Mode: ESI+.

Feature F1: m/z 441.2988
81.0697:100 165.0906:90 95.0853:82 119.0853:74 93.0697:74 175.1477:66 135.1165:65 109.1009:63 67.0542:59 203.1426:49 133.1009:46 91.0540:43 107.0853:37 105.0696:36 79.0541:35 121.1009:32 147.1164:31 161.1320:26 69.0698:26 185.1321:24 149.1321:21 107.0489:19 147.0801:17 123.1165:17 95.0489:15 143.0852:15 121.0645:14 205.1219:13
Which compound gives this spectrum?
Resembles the [M+H]+ spectrum of Bufalin (CC12CCC(O)CC1CCC1C2CCC2(C)C(c3ccc(=O)oc3)CCC12O, m/z 387.2530); the precursor differs by +C4H6. 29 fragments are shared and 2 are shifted. Formula C28H40O4, [M+H]+. The formula is firmer than the structure. Retention 9.1 min.
Peak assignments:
- 185.1321 = C14H17+
- 175.1477 = C13H19+
- 161.1320 = C12H17+
- 149.1321 = C11H17+
- 147.0801 = C10H11O+
- 143.0852 = C11H11+
- 135.1165 = C10H15+
- 123.1165 = C9H15+
- 121.0645 = C8H9O+
- 119.0853 = C9H11+
- 109.1009 = C8H13+
- 107.0853 = C8H11+
- 107.0489 = C7H7O+
- 105.0696 = C8H9+
- 95.0853 = C7H11+
- 95.0489 = C6H7O+
- 93.0697 = C7H9+
- 91.0540 = C7H7+
- 81.0697 = C6H9+
- 79.0541 = C6H7+
- 69.0698 = C5H9+
- 67.0542 = C5H7+

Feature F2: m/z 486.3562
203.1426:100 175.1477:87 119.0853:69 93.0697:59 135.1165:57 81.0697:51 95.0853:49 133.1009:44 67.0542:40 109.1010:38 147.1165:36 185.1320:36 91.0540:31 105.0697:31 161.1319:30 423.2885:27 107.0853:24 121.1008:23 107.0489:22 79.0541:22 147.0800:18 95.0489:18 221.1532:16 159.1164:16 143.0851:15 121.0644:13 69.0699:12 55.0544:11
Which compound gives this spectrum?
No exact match. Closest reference: Zizyberanalic acid, C=C(C)C1CCC2(C(=O)O)CCC3(C)C(CCC4C5(C)C(C=O)C(O)C(C)(C)C5CCC43C)C12 ([M+NH4]+ 488.3734), shifted by -2.0157 (-H2). (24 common, 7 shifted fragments) Ion C30H48NO4+, neutral C30H44O4. Treat the relationship as a lead only. Retention 9.1 min.
Peak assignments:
- 185.1320 = C14H17+
- 175.1477 = C13H19+
- 161.1319 = C12H17+
- 159.1164 = C12H15+
- 147.0800 = C10H11O+
- 143.0851 = C11H11+
- 135.1165 = C10H15+
- 121.0644 = C8H9O+
- 119.0853 = C9H11+
- 109.1010 = C8H13+
- 107.0853 = C8H11+
- 107.0489 = C7H7O+
- 105.0697 = C8H9+
- 95.0853 = C7H11+
- 95.0489 = C6H7O+
- 93.0697 = C7H9+
- 91.0540 = C7H7+
- 81.0697 = C6H9+
- 79.0541 = C6H7+
- 69.0699 = C5H9+
- 67.0542 = C5H7+
- 55.0544 = C4H7+

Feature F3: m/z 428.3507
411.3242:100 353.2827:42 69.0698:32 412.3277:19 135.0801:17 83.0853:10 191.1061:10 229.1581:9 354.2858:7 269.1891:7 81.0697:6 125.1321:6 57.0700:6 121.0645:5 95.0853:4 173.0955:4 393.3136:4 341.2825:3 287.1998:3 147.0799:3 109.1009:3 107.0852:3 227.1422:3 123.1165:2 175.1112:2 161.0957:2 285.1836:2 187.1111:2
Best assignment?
Composition C28H46NO2+; not identified further. Estimated probability 1.00. Retention 8.8 min.
Peak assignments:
- 411.3242 = C28H43O2+ (loss of NH3)
- 353.2827 = C25H37O+ (loss of C3H9NO)
- 269.1891 = C19H25O+ (loss of C9H21NO)
- 229.1581 = C16H21O+ (loss of C12H25NO)
- 191.1061 = C12H15O2+
- 135.0801 = C9H11O+
- 125.1321 = C9H17+
- 121.0645 = C8H9O+
- 95.0853 = C7H11+
- 83.0853 = C6H11+
- 81.0697 = C6H9+
- 69.0698 = C5H9+
- 57.0700 = C4H9+

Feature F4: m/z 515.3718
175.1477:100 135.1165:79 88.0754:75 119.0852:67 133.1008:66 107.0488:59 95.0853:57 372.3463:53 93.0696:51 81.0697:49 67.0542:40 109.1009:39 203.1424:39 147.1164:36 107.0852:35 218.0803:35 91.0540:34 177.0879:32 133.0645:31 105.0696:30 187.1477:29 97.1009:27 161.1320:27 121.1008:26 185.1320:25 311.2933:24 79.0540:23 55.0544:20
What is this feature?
Composition C32H51O5+; not identified further. Estimated probability 0.96. Retention 9.0 min.
Peak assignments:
- 311.2933 = C20H39O2+
- 203.1424 = C14H19O+
- 187.1477 = C14H19+
- 185.1320 = C14H17+
- 175.1477 = C13H19+
- 161.1320 = C12H17+
- 135.1165 = C10H15+
- 133.0645 = C9H9O+
- 119.0852 = C9H11+
- 109.1009 = C8H13+
- 107.0852 = C8H11+
- 107.0488 = C7H7O+
- 105.0696 = C8H9+
- 97.1009 = C7H13+
- 95.0853 = C7H11+
- 93.0696 = C7H9+
- 91.0540 = C7H7+
- 81.0697 = C6H9+
- 79.0540 = C6H7+
- 67.0542 = C5H7+
- 55.0544 = C4H7+

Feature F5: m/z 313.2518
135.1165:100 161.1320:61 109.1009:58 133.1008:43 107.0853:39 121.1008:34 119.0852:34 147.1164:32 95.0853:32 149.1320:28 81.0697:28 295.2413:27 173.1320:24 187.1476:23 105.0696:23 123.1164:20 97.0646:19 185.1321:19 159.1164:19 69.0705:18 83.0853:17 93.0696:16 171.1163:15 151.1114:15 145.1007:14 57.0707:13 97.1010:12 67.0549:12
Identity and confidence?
Composition C22H33O+; not identified further. Estimated probability 1.00. Retention 8.7 min.
Peak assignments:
- 295.2413 = C22H31+ (loss of H2O)
- 187.1476 = C14H19+ (loss of C8H14O)
- 185.1321 = C14H17+ (loss of C8H16O)
- 173.1320 = C13H17+ (loss of C9H16O)
- 171.1163 = C13H15+ (loss of C9H18O)
- 161.1320 = C12H17+ (loss of C10H16O)
- 159.1164 = C12H15+ (loss of C10H18O)
- 151.1114 = C10H15O+ (loss of C12H18)
- 149.1320 = C11H17+ (loss of C11H16O)
- 145.1007 = C11H13+ (loss of C11H20O)
- 135.1165 = C10H15+ (loss of C12H18O)
- 123.1164 = C9H15+ (loss of C13H18O)
- 119.0852 = C9H11+ (loss of C13H22O)
- 109.1009 = C8H13+
- 107.0853 = C8H11+
- 105.0696 = C8H9+
- 97.1010 = C7H13+
- 97.0646 = C6H9O+
- 95.0853 = C7H11+
- 93.0696 = C7H9+
- 83.0853 = C6H11+
- 81.0697 = C6H9+
- 69.0705 = C5H9+
- 67.0549 = C5H7+

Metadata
Organism: Alternaria
Acquired on: Q Exactive
This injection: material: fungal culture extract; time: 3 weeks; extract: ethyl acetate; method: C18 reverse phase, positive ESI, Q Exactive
Study: Chemical and Genetic Fungal Diversity
MassIVE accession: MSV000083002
